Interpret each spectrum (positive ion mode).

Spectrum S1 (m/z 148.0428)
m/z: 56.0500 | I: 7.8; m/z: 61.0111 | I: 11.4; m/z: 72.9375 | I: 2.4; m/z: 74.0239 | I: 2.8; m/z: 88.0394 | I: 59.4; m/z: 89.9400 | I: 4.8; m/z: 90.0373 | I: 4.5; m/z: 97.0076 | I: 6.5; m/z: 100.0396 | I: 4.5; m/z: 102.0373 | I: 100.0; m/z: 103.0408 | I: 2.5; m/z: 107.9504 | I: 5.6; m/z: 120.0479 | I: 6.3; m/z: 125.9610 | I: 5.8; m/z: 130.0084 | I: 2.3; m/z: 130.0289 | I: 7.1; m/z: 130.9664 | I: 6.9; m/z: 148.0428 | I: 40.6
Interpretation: Main product ions: 102.0373 C4H8NS+, 88.0394 C3H6NO2+. Composition C5H10NO2S+; not identified further. Likely class: Carboxylic acids and derivatives. It comes off at 18 s.

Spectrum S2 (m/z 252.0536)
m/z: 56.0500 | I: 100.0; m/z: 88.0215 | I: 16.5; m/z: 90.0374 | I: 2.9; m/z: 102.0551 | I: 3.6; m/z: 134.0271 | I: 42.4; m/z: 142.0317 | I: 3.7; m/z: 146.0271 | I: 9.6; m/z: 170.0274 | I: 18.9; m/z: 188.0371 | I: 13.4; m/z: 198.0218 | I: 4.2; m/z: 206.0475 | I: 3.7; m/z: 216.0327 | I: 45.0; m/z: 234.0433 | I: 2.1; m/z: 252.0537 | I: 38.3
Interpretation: Ion formula probably C8H14NO6S+. Likely class: Carboxylic acids and derivatives. It comes off at 19 s.
Possible structures for C8H13NO6S [M+H]+ (probability): CC(SCCC(N)C(=O)O)(C(=O)O)C(=O)O 0.06; 2-[(3S)-3-amino-3-carboxypropyl]sulfanylbutanedioic acid, NC(CCSC(CC(=O)O)C(=O)O)C(=O)O 0.05; none of these 0.89

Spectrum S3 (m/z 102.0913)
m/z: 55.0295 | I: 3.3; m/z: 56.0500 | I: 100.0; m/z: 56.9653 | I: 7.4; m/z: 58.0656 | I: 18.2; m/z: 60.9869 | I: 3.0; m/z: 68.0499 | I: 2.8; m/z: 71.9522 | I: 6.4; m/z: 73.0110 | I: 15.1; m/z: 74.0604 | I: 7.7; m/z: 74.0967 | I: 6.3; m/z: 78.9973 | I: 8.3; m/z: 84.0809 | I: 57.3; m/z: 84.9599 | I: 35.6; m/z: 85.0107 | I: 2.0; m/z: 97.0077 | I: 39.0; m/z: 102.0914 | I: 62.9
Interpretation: Peaks explained: 84.0809 C5H10N+, 56.0500 C3H6N+. Composition C5H12NO+; not identified further. May be an in-source fragment. It comes off at 20 s.

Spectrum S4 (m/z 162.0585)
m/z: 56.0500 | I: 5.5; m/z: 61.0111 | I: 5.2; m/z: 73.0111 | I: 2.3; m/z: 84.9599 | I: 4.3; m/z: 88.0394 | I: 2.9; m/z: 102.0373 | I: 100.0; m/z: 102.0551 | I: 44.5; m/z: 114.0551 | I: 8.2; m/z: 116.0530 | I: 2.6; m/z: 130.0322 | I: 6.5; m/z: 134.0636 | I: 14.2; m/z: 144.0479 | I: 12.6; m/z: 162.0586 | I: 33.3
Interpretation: Ion C6H12NO2S+, likely [M+H]+ of C6H11NO2S; structure open. It comes off at 20 s.

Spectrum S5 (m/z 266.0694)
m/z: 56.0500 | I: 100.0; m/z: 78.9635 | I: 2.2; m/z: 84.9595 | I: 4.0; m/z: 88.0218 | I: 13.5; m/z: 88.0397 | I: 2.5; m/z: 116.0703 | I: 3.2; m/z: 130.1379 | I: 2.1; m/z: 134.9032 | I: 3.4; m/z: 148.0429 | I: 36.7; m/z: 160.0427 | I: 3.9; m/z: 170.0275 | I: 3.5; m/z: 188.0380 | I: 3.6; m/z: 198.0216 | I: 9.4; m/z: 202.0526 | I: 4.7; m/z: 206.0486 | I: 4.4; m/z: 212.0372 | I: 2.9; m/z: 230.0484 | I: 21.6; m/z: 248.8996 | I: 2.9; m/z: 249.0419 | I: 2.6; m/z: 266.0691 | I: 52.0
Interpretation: Formula only (level 4): C9H15NO6S, [M+H]+. It comes off at 26 s.

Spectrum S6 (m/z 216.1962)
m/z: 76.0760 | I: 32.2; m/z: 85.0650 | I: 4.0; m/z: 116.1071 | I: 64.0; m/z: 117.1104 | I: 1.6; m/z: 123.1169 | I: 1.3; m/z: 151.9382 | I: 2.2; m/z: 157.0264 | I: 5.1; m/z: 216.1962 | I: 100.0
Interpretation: Ion C12H26NO2+, likely [M+H]+ of C12H25NO2; structure open. It comes off at 30 s.
Possible structures for C12H25NO2 [M+H]+ (probability): 1-(2-hydroxypropyl)-2,2,6,6-tetramethylpiperidin-4-ol, CC(O)CN1C(C)(C)CC(O)CC1(C)C 0.30; 1-(3-hydroxypropyl)-2,2,6,6-tetramethylpiperidin-4-ol, CC1(C)CC(O)CC(C)(C)N1CCCO (in silico) 0.08; 1-(2-methoxyethyl)-2,2,6,6-tetramethylpiperidin-4-ol, COCCN1C(C)(C)CC(O)CC1(C)C 0.04; none of these 0.58

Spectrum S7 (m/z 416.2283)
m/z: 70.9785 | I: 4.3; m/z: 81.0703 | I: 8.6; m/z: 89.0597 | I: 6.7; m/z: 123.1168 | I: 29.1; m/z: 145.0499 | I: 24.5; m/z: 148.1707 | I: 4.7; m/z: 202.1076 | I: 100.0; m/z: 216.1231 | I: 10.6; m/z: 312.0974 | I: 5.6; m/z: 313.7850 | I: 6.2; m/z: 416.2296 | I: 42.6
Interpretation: Ion C20H34NO8+, likely [M+H]+ of C20H33NO8; structure open. It comes off at 160 s.
Possible structures for C20H33NO8 [M+H]+ (probability): COC(=O)CCC(=O)OC1CC(C)(C)N(CCOC(=O)CCC(=O)O)C(C)(C)C1 (in silico) 0.21; none of these 0.79

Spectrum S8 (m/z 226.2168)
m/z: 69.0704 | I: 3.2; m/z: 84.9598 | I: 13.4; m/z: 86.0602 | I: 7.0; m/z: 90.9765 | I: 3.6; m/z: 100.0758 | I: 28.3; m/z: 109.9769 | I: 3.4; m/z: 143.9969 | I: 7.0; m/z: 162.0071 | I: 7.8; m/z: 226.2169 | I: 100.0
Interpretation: Composition C14H28NO+; not identified further. Another ion of the same compound would help confirm this. It comes off at 265 s.

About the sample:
Mass spectrometer: Q Exactive
Run type: standard
Method: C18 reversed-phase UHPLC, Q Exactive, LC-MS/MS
Material: Sigma chemical standard mixture
Title: ONR - Primary - Standards
Tags: metabolomics, ONR, SEED, Standards
